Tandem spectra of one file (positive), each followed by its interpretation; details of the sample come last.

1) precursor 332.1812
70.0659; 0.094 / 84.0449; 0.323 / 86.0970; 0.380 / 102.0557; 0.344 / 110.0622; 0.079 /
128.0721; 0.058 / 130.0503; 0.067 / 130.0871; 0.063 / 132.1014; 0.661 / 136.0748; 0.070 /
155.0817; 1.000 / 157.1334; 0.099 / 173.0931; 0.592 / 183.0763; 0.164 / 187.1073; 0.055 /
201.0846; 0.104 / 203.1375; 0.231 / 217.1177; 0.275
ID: Ion C14H26N3O6+, likely [M+H]+ of C14H25N3O6; structure open. Elutes at 1.2 min.
Peaks: 217.1177 C9H17N2O4+; 187.1073 C8H15N2O3+; 183.0763 C8H11N2O3+; 157.1334 C8H17N2O+; 155.0817 C7H11N2O2+; 132.1014 C6H14NO2+; 130.0871 C6H12NO2+; 130.0503 C5H8NO3+; 102.0557 C4H8NO2+; 86.0970 C5H12N+; 84.0449 C4H6NO+; 70.0659 C4H8N+
Candidates for C14H25N3O6 [M+H]+, with the chance of each: 8% Glu-Ala-Leu, CC(C)CC(NC(=O)C(C)NC(=O)C(N)CCC(=O)O)C(=O)O; 4% Glu-Ala-Ile, CCC(C)C(NC(=O)C(C)NC(=O)C(N)CCC(=O)O)C(=O)O; 88% other

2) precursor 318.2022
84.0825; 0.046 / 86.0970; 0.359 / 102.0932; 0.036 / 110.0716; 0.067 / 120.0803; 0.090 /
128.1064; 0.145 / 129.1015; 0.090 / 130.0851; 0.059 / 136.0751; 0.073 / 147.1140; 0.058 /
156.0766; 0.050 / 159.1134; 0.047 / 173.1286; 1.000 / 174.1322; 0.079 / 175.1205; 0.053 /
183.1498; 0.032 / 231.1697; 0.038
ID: Ion C14H28N3O5+, likely [M+H]+ of C14H27N3O5; structure open. Elutes at 2.5 min.
Peaks: 173.1286 C8H17N2O2+; 159.1134 C7H15N2O2+; 156.0766 C6H10N3O2+; 129.1015 C6H13N2O+; 128.1064 C7H14NO+; 110.0716 C5H8N3+; 86.0970 C5H12N+
Candidates for C14H27N3O5 [M+H]+, with the chance of each: 19% Ser-Leu-Val, CC(C)CC(NC(=O)C(N)CO)C(=O)NC(C(=O)O)C(C)C; 11% Ser-Ile-Val, CCC(C)C(NC(=O)C(N)CO)C(=O)NC(C(=O)O)C(C)C; 70% other

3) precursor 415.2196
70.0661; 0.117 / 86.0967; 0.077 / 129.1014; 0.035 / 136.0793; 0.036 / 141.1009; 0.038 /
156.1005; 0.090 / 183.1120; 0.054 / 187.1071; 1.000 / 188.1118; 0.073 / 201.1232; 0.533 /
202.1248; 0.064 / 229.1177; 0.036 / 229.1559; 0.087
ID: Ion C18H31N4O7+, likely [M+H]+ of C18H30N4O7; structure open. Elutes at 1.9 min.
Peaks: 201.1232 C9H17N2O3+; 187.1071 C8H15N2O3+; 183.1120 C9H15N2O2+; 86.0967 C5H12N+; 70.0661 C4H8N+
Candidates for C18H30N4O7 [M+H]+, with the chance of each: 8% CCC(C)C(NC(=O)C(N)CC(=O)O)C(=O)N1CCCC1C(=O)NC(C)C(=O)O (in silico); 4% CC(C)CC(NC(=O)C(N)CC(=O)O)C(=O)N1CCCC1C(=O)NC(C)C(=O)O (in silico); 88% other

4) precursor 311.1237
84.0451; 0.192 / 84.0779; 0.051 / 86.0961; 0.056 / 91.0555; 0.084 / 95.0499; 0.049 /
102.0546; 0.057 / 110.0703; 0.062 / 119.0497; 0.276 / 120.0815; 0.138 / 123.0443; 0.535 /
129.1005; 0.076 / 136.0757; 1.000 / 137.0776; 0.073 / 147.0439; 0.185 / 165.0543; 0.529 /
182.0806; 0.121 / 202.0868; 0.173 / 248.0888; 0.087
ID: [M+H]+ of C14H18N2O6. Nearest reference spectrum Glutamyltyrosine, NC(CCC(=O)NC(Cc1ccc(O)cc1)C(=O)O)C(=O)O; the fit is partial, so an isomer is as likely. Elutes at 0.6 min.
Peaks: 202.0868 C12H12NO2+; 182.0806 C9H12NO3+; 165.0543 C9H9O3+; 147.0439 C9H7O2+; 123.0443 C7H7O2+; 119.0497 C8H7O+; 95.0499 C6H7O+; 84.0451 C4H6NO+

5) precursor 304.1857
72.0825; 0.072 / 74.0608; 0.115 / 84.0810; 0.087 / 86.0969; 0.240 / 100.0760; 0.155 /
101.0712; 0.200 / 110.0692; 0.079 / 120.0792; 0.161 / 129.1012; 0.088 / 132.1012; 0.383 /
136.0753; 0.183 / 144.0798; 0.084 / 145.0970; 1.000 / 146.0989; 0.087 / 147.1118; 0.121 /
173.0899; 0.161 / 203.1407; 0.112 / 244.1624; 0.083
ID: Ion C13H26N3O5+, likely [M+H]+ of C13H25N3O5; structure open. Elutes at 1.2 min.
Peaks: 203.1407 C12H17N3+•; 145.0970 C6H13N2O2+; 144.0798 C10H10N+; 132.1012 C6H14NO2+; 101.0712 C4H9N2O+; 100.0760 C5H10NO+; 86.0969 C5H12N+; 84.0810 C5H10N+; 74.0608 C3H8NO+
Candidates for C13H25N3O5 [M+H]+, with the chance of each: 10% Thr-Ala-Leu, CC(C)CC(NC(=O)C(C)NC(=O)C(N)C(C)O)C(=O)O; 10% Thr-Ala-Ile, CCC(C)C(NC(=O)C(C)NC(=O)C(N)C(C)O)C(=O)O; 80% other

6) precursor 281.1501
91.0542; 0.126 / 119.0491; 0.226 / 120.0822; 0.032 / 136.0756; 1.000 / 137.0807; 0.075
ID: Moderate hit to Tyrosyl-Valine, CC(C)C(NC(=O)C(N)Cc1ccc(O)cc1)C(=O)O; C14H20N2O4 as [M+H]+. The formula is firmer than the structure. Elutes at 0.7 min.
Peaks: 119.0491 C8H7O+; 91.0542 C7H7+

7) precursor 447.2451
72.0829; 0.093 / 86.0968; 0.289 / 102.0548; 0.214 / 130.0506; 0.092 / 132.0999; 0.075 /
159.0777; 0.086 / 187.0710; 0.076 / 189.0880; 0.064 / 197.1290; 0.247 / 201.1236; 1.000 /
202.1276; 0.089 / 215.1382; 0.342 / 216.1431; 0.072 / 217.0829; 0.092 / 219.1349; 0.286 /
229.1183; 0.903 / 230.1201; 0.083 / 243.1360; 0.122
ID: Ion C19H35N4O8+, likely [M+H]+ of C19H34N4O8; structure open. Class: Polypeptides. Elutes at 1.5 min.
Peaks: 243.1360 C14H17N3O+•; 229.1183 C10H17N2O4+; 215.1382 C10H19N2O3+; 201.1236 C9H17N2O3+; 197.1290 C10H17N2O2+; 187.0710 C7H11N2O4+; 130.0506 C5H8NO3+; 102.0548 C4H8NO2+; 86.0968 C5H12N+
Candidates for C19H34N4O8 [M+H]+, with the chance of each: 12% CC(C)CC(NC(=O)C(CCC(=O)O)NC(=O)C(N)C(C)C)C(=O)NC(CO)C(=O)O (in silico); 5% CCC(C)C(NC(=O)C(CCC(=O)O)NC(=O)C(N)C(C)C)C(=O)NC(CO)C(=O)O (in silico); 83% other

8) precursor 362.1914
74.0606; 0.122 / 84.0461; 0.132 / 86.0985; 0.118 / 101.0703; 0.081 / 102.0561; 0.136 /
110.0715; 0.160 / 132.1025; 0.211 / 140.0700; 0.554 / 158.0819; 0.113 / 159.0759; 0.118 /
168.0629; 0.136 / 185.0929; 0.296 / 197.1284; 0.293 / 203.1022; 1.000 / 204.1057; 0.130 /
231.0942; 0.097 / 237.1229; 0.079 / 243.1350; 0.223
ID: Ion C15H28N3O7+, likely [M+H]+ of C15H27N3O7; structure open. Elutes at 1.3 min.
Peaks: 243.1350 C11H19N2O4+; 237.1229 C12H17N2O3+; 203.1022 C8H15N2O4+; 197.1284 C10H17N2O2+; 185.0929 C8H13N2O3+; 159.0759 C6H11N2O3+; 158.0819 C7H12NO3+; 140.0700 C7H10NO2+; 132.1025 C6H14NO2+; 110.0715 C5H8N3+; 101.0703 C4H9N2O+; 74.0606 C3H8NO+
Candidates for C15H27N3O7 [M+H]+, with the chance of each: 16% Thr-Glu-Leu, CC(C)CC(NC(=O)C(CCC(=O)O)NC(=O)C(N)C(C)O)C(=O)O; 14% Thr-Glu-Ile, CCC(C)C(NC(=O)C(CCC(=O)O)NC(=O)C(N)C(C)O)C(=O)O; 70% other

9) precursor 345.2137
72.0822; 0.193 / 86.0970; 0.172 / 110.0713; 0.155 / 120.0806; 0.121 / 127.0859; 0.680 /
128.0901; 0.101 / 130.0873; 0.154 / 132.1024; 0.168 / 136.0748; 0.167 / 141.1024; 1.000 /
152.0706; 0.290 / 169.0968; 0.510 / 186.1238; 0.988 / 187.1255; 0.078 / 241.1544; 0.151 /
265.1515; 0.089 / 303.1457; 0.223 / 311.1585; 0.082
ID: Ion C15H29N4O5+, likely [M+H]+ of C15H28N4O5; structure open. Elutes at 2.3 min.
Peaks: 265.1515 C9H21N4O5+ loss of C6H8; 241.1544 C12H21N2O3+; 186.1238 C8H16N3O2+; 169.0968 C8H13N2O2+; 152.0706 C8H10NO2+; 141.1024 C7H13N2O+; 132.1024 C6H14NO2+; 127.0859 C6H11N2O+; 110.0713 C5H8N3+; 86.0970 C5H12N+
Candidates for C15H28N4O5 [M+H]+, with the chance of each: 19% Asn-Val-Leu, CC(C)CC(NC(=O)C(NC(=O)C(N)CC(N)=O)C(C)C)C(=O)O; 5% Asn-Val-Ile, CCC(C)C(NC(=O)C(NC(=O)C(N)CC(N)=O)C(C)C)C(=O)O; 76% other

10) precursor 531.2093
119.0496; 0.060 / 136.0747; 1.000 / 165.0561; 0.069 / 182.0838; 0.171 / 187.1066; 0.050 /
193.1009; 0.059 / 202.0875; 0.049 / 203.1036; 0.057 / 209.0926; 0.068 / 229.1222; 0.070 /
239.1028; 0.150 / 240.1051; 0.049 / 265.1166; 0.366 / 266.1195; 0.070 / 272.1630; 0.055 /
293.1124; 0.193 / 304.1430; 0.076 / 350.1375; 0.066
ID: Ion C25H31N4O9+, likely [M+H]+ of C25H30N4O9; structure open. Elutes at 2.1 min.
Peaks: 293.1124 C14H17N2O5+; 239.1028 C11H15N2O4+; 229.1222 C15H17O2+; 209.0926 C10H13N2O3+; 193.1009 C15H13+; 182.0838 C12H10N2+•; 119.0496 C8H7O+
Candidates for C25H30N4O9 [M+H]+, with the chance of each: 21% NC(Cc1ccc(O)cc1)C(=O)NC(CCC(=O)O)C(=O)NCC(=O)NC(Cc1ccc(O)cc1)C(=O)O (in silico); 79% other

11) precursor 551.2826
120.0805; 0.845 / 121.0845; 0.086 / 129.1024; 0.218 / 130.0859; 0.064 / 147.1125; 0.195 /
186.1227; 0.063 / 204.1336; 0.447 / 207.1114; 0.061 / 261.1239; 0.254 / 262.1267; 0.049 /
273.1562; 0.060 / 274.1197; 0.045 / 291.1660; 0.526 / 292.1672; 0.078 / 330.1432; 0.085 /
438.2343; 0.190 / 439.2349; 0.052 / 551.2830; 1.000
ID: Ion C25H39N6O8+, likely [M+H]+ of C25H38N6O8; structure open. Elutes at 2.1 min.
Peaks: 551.2830 C25H39N6O8+ (precursor); 438.2343 C20H32N5O6+; 291.1660 C11H23N4O5+; 273.1562 C11H21N4O4+; 261.1239 C14H17N2O3+; 204.1336 C8H18N3O3+; 147.1125 C6H15N2O2+; 130.0859 C6H12NO2+; 129.1024 C6H13N2O+
Candidates for C25H38N6O8 [M+H]+, with the chance of each: 23% CC(=O)NC(C)C(=O)NC(Cc1ccccc1)C(=O)NC(CO)C(=O)NCC(=O)NC(CCCCN)C(=O)O (in silico); 77% other

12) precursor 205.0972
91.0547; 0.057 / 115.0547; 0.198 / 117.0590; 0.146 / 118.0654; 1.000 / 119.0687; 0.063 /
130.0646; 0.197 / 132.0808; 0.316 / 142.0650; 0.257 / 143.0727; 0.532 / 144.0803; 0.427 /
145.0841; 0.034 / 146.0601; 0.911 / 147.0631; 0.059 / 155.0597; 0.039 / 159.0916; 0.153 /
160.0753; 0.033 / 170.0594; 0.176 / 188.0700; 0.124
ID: [M+H]+, C11H12N2O2, NC(Cc1c[nH]c2ccccc12)C(=O)O, Tryptophan [level 2]. Elutes at 1.0 min.
Peaks: 188.0700 C11H10NO2+ loss of NH3; 170.0594 C11H8NO+ loss of H2O + NH3; 159.0916 C10H11N2+ tryptophan immonium; 146.0601 C9H8NO+ loss of C2H5NO; 144.0803 C10H10N+ loss of CH3NO2; 143.0727 C10H9N+•; 142.0650 C10H8N+ loss of CH5NO2; 132.0808 C9H10N+ loss of C2H3NO2; 130.0646 C9H8N+ indolylmethyl (quinolinium); 118.0654 C8H8N+ loss of C3H5NO2; 115.0547 C9H7+ loss of C2H6N2O2; 91.0547 C7H7+

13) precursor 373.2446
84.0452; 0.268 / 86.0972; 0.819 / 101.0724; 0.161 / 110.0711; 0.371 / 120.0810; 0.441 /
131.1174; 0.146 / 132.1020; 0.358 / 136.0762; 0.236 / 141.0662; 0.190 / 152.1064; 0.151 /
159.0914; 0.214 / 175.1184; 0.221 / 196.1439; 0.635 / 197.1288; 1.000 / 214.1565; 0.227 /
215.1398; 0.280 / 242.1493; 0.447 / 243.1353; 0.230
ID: Ion C17H33N4O5+, likely [M+H]+ of C17H32N4O5; structure open. Elutes at 3.0 min.
Peaks: 242.1493 C11H20N3O3+; 215.1398 C10H19N2O3+; 197.1288 C10H17N2O2+; 196.1439 C10H18N3O+; 175.1184 C6H15N4O2+; 159.0914 C10H11N2+; 152.1064 C9H14NO+; 141.0662 C6H9N2O2+; 132.1020 C6H14NO2+; 131.1174 C6H15N2O+; 110.0711 C5H8N3+; 86.0972 C5H12N+; 84.0452 C4H6NO+

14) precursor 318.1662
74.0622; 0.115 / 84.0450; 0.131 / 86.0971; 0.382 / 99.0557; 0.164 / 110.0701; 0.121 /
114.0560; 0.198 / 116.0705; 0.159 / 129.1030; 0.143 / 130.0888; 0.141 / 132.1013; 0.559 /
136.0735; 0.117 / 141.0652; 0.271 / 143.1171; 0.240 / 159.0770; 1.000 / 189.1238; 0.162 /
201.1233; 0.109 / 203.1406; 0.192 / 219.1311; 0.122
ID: Ion C13H24N3O6+, likely [M+H]+ of C13H23N3O6; structure open. Class: Polypeptides. Elutes at 1.0 min.
Peaks: 201.1233 C9H17N2O3+; 189.1238 C8H17N2O3+; 159.0770 C6H11N2O3+; 143.1171 C7H15N2O+; 141.0652 C6H9N2O2+; 132.1013 C6H14NO2+; 129.1030 C6H13N2O+; 116.0705 C5H10NO2+; 99.0557 C4H7N2O+; 86.0971 C5H12N+; 84.0450 C4H6NO+
Candidates for C13H23N3O6 [M+H]+, with the chance of each: 7% Asp-Ala-Ile, CCC(C)C(NC(=O)C(C)NC(=O)C(N)CC(=O)O)C(=O)O; 6% Asp-Ala-Leu, CC(C)CC(NC(=O)C(C)NC(=O)C(N)CC(=O)O)C(=O)O; 87% other

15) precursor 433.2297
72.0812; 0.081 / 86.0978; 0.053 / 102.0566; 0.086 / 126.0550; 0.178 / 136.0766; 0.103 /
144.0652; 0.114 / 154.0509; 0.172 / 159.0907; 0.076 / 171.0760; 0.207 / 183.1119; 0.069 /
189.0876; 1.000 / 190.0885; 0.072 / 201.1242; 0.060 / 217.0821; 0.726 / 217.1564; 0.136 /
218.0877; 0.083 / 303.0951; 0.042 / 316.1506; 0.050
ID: Ion C18H33N4O8+, likely [M+H]+ of C18H32N4O8; structure open. Elutes at 1.4 min.
Peaks: 316.1506 C13H22N3O6+; 217.1564 C13H19N3+•; 217.0821 C8H13N2O5+; 201.1242 C9H17N2O3+; 189.0876 C7H13N2O4+; 183.1119 C9H15N2O2+; 171.0760 C7H11N2O3+; 159.0907 C10H11N2+; 144.0652 C6H10NO3+; 126.0550 C6H8NO2+; 72.0812 C4H10N+
Candidates for C18H32N4O8 [M+H]+, with the chance of each: 18% CC(C)C(NC(=O)C(NC(=O)C(CCC(=O)O)NC(=O)C(N)CO)C(C)C)C(=O)O (in silico); 82% other

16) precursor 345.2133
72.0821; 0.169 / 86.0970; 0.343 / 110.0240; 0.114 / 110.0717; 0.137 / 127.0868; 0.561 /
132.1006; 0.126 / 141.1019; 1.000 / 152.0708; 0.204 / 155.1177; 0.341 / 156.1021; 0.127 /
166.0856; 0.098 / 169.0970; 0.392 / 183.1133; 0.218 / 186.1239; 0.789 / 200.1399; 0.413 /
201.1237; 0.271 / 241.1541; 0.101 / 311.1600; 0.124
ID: Ion C15H29N4O5+, likely [M+H]+ of C15H28N4O5; structure open. Elutes at 2.4 min.
Peaks: 241.1541 C12H21N2O3+; 201.1237 C9H17N2O3+; 200.1399 C9H18N3O2+; 186.1239 C8H16N3O2+; 183.1133 C9H15N2O2+; 169.0970 C8H13N2O2+; 166.0856 C9H12NO2+; 156.1021 C8H14NO2+; 155.1177 C8H15N2O+; 152.0708 C8H10NO2+; 141.1019 C7H13N2O+; 127.0868 C6H11N2O+; 110.0717 C5H8N3+; 110.0240 C5H4NO2+; 86.0970 C5H12N+
Candidates for C15H28N4O5 [M+H]+, with the chance of each: 19% Asn-Val-Leu, CC(C)CC(NC(=O)C(NC(=O)C(N)CC(N)=O)C(C)C)C(=O)O; 5% Asn-Val-Ile, CCC(C)C(NC(=O)C(NC(=O)C(N)CC(N)=O)C(C)C)C(=O)O; 76% other

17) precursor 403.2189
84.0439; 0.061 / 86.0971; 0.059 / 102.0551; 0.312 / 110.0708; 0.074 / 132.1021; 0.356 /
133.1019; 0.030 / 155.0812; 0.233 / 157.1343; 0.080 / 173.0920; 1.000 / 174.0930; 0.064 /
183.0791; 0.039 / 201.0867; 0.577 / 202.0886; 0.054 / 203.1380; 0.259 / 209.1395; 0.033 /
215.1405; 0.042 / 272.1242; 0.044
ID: Ion C17H31N4O7+, likely [M+H]+ of C17H30N4O7; structure open. Class: Polypeptides. Elutes at 1.6 min.
Peaks: 272.1242 C11H18N3O5+; 203.1380 C9H19N2O3+; 201.0867 C8H13N2O4+; 173.0920 C7H13N2O3+; 157.1343 C8H17N2O+; 155.0812 C7H11N2O2+; 132.1021 C6H14NO2+; 110.0708 C5H8N3+; 102.0551 C4H8NO2+; 86.0971 C5H12N+; 84.0439 C4H6NO+

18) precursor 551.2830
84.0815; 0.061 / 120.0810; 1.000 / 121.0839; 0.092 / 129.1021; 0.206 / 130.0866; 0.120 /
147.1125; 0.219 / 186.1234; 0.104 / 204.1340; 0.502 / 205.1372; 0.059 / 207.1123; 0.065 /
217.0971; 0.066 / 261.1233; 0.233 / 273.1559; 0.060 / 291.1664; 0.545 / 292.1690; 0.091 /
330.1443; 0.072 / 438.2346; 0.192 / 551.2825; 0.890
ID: Ion C25H39N6O8+, likely [M+H]+ of C25H38N6O8; structure open. Elutes at 2.1 min.
Peaks: 551.2825 C25H39N6O8+ (precursor); 438.2346 C20H32N5O6+; 330.1443 C17H20N3O4+; 291.1664 C11H23N4O5+; 273.1559 C11H21N4O4+; 261.1233 C14H17N2O3+; 217.0971 C12H13N2O2+; 207.1123 C11H15N2O2+; 204.1340 C8H18N3O3+; 186.1234 C8H16N3O2+; 147.1125 C6H15N2O2+; 130.0866 C6H12NO2+; 129.1021 C6H13N2O+; 84.0815 C5H10N+
Candidates for C25H38N6O8 [M+H]+, with the chance of each: 23% CC(=O)NC(C)C(=O)NC(Cc1ccccc1)C(=O)NC(CO)C(=O)NCC(=O)NC(CCCCN)C(=O)O (in silico); 77% other

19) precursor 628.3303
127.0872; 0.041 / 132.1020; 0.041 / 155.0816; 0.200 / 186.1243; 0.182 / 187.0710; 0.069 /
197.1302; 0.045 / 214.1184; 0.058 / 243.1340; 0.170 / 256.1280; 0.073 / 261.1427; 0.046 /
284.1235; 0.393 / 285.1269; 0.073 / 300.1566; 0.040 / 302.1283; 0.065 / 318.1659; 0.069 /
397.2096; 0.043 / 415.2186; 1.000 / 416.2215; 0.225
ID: Ion C27H46N7O10+, likely [M+H]+ of C27H45N7O10; structure open. Elutes at 3.0 min.
Peaks: 415.2186 C18H31N4O7+; 302.1283 C19H16N3O+; 284.1235 C12H18N3O5+; 243.1340 C11H19N2O4+; 214.1184 C9H16N3O3+; 187.0710 C7H11N2O4+; 186.1243 C8H16N3O2+; 155.0816 C7H11N2O2+; 132.1020 C6H14NO2+; 127.0872 C6H11N2O+
Candidates for C27H45N7O10 [M+H]+, with the chance of each: 8% CCC(C)C(NC(=O)C(CCC(=O)O)NC(=O)CNC(=O)C1CCCN1C(=O)C(NC(=O)C(N)CC(N)=O)C(C)C)C(=O)O (in silico); 3% CC(C)CC(NC(=O)C(CCC(=O)O)NC(=O)CNC(=O)C1CCCN1C(=O)C(NC(=O)C(N)CC(N)=O)C(C)C)C(=O)O (in silico); 89% other

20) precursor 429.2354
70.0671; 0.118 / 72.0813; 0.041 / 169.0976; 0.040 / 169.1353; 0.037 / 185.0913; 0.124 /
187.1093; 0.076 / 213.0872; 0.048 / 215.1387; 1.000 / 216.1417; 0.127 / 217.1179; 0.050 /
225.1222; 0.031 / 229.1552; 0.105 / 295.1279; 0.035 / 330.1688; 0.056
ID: Ion C19H33N4O7+, likely [M+H]+ of C19H32N4O7; structure open. Elutes at 1.8 min.
Peaks: 229.1552 C11H21N2O3+; 217.1179 C9H17N2O4+; 215.1387 C10H19N2O3+; 213.0872 C9H13N2O4+; 185.0913 C8H13N2O3+; 72.0813 C4H10N+
Candidates for C19H32N4O7 [M+H]+, with the chance of each: 22% CC(C)C(N)C(=O)NC(CC(=O)O)C(=O)N1CCCC1C(=O)NC(C(=O)O)C(C)C (in silico); 78% other

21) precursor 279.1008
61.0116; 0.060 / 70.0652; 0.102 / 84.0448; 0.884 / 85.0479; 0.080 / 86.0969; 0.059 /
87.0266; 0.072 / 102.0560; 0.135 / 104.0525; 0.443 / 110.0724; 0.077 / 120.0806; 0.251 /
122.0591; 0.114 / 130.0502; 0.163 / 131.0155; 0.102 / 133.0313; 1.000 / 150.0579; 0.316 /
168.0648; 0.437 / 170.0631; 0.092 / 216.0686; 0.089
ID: Level 3: C10H18N2O5S | [M+H]+ | gamma-Glutamylmethionine or isomer | C(=O)(O)C(CCSC)N=C(O)CCC(N)C(=O)O. Elutes at 0.5 min.
Peaks: 216.0686 C9H14NO3S+ loss of CH5NO2; 170.0631 C8H12NOS+; 168.0648 C8H10NO3+; 150.0579 C5H12NO2S+; 133.0313 C5H9O2S+; 131.0155 C5H7O2S+; 130.0502 C5H8NO3+; 122.0591 C7H8NO+; 104.0525 C4H10NS+; 87.0266 C4H7S+; 84.0448 C4H6NO+; 61.0116 C2H5S+

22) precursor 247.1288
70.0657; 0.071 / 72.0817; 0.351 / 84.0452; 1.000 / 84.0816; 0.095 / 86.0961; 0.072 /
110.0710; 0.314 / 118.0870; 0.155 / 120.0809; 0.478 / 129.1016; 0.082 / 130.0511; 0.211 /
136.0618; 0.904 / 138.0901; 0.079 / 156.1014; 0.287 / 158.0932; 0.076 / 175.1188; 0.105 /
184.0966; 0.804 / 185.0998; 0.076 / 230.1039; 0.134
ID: Ion C10H19N2O5+, likely [M+H]+ of C10H18N2O5; structure open. Class: Carboxylic acids and derivatives. Elutes at 0.5 min.
Peaks: 184.0966 C9H14NO3+ loss of CH5NO2; 156.1014 C8H14NO2+ loss of C2H5NO3; 129.1016 C6H13N2O+; 118.0870 C5H12NO2+; 86.0961 C5H12N+; 84.0816 C5H10N+; 84.0452 C4H6NO+; 72.0817 C4H10N+; 70.0657 C4H8N+
Candidates for C10H18N2O5 [M+H]+, with the chance of each: 55% gamma-glutamylvaline, CC(C)C(NC(=O)CCC(N)C(=O)O)C(=O)O; 4% 2-amino-5-[[(1S)-1-carboxybutyl]amino]-5-oxopentanoic acid, CCCC(NC(=O)CCC(N)C(=O)O)C(=O)O; 3% H-glu-val-oh, CC(C)C(NC(=O)C(N)CCC(=O)O)C(=O)O; 38% other

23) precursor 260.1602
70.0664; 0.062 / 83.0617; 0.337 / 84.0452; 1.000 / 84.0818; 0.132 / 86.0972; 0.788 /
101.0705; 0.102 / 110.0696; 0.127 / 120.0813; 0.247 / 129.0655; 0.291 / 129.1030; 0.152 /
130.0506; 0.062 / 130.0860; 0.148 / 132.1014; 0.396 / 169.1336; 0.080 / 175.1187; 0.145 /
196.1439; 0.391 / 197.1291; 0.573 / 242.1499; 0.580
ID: Ion C11H22N3O4+, likely [M+H]+ of C11H21N3O4; structure open. Class: Carboxylic acids and derivatives. Elutes at 0.6 min.
Peaks: 242.1499 C11H20N3O3+ loss of H2O; 197.1291 C10H17N2O2+ loss of CH5NO2; 196.1439 C10H18N3O+ loss of CH2O2 + H2O; 169.1336 C9H17N2O+ loss of C2H5NO3; 132.1014 C6H14NO2+; 130.0860 C6H12NO2+; 130.0506 C5H8NO3+; 129.1030 C6H13N2O+; 129.0655 C5H9N2O2+; 101.0705 C4H9N2O+; 86.0972 C5H12N+; 84.0452 C4H6NO+
Candidates for C11H21N3O4 [M+H]+, with the chance of each: 10% Gln-Ile, CCC(C)C(NC(=O)C(N)CCC(N)=O)C(=O)O; 6% Gln-Leu, CC(C)CC(NC(=O)C(N)CCC(N)=O)C(=O)O; 84% other

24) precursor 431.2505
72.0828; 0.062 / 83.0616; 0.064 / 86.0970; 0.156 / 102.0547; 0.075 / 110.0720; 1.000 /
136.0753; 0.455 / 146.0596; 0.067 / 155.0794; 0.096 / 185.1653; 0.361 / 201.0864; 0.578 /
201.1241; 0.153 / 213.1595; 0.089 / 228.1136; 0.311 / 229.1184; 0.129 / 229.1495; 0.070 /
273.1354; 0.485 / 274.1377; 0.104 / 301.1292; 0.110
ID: Ion C19H35N4O7+, likely [M+H]+ of C19H34N4O7; structure open. Elutes at 1.7 min.
Peaks: 301.1292 C14H21O7+; 273.1354 C16H19NO3+•; 228.1136 C13H14N3O+; 213.1595 C11H21N2O2+; 201.1241 C9H17N2O3+; 201.0864 C8H13N2O4+; 185.1653 C10H21N2O+; 146.0596 C9H8NO+; 110.0720 C5H8N3+; 102.0547 C4H8NO2+; 86.0970 C5H12N+

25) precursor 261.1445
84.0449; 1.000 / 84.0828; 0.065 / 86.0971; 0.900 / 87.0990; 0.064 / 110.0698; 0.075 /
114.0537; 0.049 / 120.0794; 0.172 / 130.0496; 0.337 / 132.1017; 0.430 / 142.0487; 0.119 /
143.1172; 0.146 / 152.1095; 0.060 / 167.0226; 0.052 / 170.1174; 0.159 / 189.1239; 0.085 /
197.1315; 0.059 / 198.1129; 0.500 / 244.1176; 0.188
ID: Level 3: C11H20N2O5 | [M+H]+ | gamma-Glutamylleucine or isomer | CC(C)CC(NC(=O)CCC(N)C(=O)O)C(=O)O. Elutes at 1.0 min.
Peaks: 198.1129 C10H16NO3+ loss of CH5NO2; 170.1174 C9H16NO2+ loss of C2H5NO3; 132.1017 C6H14NO2+; 130.0496 C5H8NO3+; 86.0971 C5H12N+; 84.0449 C4H6NO+

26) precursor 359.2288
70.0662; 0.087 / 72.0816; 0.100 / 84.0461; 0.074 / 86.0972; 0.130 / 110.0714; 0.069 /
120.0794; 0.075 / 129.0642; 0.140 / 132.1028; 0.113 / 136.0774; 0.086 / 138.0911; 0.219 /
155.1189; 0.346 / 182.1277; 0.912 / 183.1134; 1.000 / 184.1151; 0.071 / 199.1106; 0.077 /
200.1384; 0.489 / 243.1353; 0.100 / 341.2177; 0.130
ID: Ion formula C16H31N4O5+; adduct and structure open. Another ion of the same compound would help confirm this. Elutes at 2.2 min.
Peaks: 341.2177 C16H29N4O4+ loss of H2O; 200.1384 C9H18N3O2+; 183.1134 C9H15N2O2+; 155.1189 C8H15N2O+; 138.0911 C8H12NO+; 132.1028 C6H14NO2+; 110.0714 C5H8N3+; 86.0972 C5H12N+; 72.0816 C4H10N+

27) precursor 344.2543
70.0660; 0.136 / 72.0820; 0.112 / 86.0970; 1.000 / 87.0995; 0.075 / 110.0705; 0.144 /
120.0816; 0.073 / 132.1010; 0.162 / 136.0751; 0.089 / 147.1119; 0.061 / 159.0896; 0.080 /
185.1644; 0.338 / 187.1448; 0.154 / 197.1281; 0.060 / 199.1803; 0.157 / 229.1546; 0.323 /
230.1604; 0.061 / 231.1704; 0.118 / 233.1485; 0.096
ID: Ion C17H34N3O4+, likely [M+H]+ of C17H33N3O4; structure open. Elutes at 3.1 min.
Peaks: 231.1704 C11H23N2O3+; 229.1546 C11H21N2O3+; 199.1803 C11H23N2O+; 197.1281 C10H17N2O2+; 187.1448 C9H19N2O2+; 185.1644 C10H21N2O+; 147.1119 C6H15N2O2+; 132.1010 C6H14NO2+; 110.0705 C5H8N3+; 86.0970 C5H12N+; 70.0660 C4H8N+

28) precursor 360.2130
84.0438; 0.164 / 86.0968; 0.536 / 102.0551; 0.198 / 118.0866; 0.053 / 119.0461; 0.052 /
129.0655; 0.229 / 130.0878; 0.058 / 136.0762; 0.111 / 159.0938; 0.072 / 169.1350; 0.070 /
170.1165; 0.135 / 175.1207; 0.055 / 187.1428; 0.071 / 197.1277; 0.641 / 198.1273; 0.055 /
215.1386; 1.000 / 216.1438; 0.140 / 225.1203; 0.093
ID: Ion C16H30N3O6+, likely [M+H]+ of C16H29N3O6; structure open. Elutes at 2.3 min.
Peaks: 215.1386 C10H19N2O3+; 198.1273 C14H16N+; 197.1277 C10H17N2O2+; 129.0655 C5H9N2O2+; 119.0461 C3H7N2O3+; 118.0866 C5H12NO2+; 102.0551 C4H8NO2+; 86.0968 C5H12N+; 84.0438 C4H6NO+
Candidates for C16H29N3O6 [M+H]+, with the chance of each: 12% Glu-Ile-Val, CCC(C)C(NC(=O)C(N)CCC(=O)O)C(=O)NC(C(=O)O)C(C)C; 8% Glu-Leu-Val, CC(C)CC(NC(=O)C(N)CCC(=O)O)C(=O)NC(C(=O)O)C(C)C; 80% other

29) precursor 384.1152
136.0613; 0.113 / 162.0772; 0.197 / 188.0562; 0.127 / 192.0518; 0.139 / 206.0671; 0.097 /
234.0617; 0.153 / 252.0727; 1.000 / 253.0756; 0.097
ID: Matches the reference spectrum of S-N6-succinyladenosine. Formula C14H17N5O8, ion [M+H]+, structure O=C(O)CC(Nc1ncnc2c1ncn2C1OC(CO)C(O)C1O)C(=O)O. Elutes at 0.7 min.
Peaks: 252.0727 C9H10N5O4+; 206.0671 C8H8N5O2+; 192.0518 C7H6N5O2+; 162.0772 C7H8N5+

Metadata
Source: Mus musculus
Instrument: impact
Study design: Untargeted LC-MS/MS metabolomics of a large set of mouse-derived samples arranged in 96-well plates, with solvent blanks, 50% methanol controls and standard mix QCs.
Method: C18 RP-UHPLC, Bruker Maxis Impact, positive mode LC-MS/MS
